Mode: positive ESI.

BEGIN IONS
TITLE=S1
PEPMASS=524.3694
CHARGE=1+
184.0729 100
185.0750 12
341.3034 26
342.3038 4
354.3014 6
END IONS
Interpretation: Main product ions: 354.3014 C21H40NO3+, 341.3034 C21H41O3+, 184.0729 C5H15NO4P+. The ion is C26H55NO7P+. Elutes at 9.3 min.

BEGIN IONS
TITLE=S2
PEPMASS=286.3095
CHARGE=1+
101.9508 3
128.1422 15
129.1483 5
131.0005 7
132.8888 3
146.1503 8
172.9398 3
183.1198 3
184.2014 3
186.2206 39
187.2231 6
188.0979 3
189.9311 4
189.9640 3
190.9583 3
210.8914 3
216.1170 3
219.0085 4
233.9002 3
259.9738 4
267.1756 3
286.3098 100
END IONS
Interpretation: Fragment formulas: 186.2206 C12H28N+, 128.1422 C8H18N+. The ion is C18H40NO+. Elutes at 7.7 min.

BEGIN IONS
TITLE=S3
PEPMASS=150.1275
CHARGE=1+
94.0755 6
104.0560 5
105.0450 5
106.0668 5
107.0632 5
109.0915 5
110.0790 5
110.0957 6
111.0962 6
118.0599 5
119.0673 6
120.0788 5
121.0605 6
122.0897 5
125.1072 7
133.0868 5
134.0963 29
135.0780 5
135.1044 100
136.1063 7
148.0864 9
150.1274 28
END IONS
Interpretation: Peaks explained: 134.0963 C9H12N+, 110.0957 C7H12N+. The ion is C10H16N+. Elutes at 16.3 min.

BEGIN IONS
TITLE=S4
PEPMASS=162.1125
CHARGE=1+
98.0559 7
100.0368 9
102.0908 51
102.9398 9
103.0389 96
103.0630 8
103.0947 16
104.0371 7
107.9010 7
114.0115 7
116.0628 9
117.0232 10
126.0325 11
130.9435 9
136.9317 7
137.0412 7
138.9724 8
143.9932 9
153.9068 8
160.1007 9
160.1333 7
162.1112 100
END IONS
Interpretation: Fragment formulas: 103.0389 C4H7O3+, 102.0908 C5H12NO+. The ion is C7H16NO3+. Elutes at 0.3 min.

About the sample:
Organism: Mus musculus
Acquired on: maXis
Preparation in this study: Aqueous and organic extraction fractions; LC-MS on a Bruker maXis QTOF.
Extract: aqueous
Dataset: Mouse dataset
Accession: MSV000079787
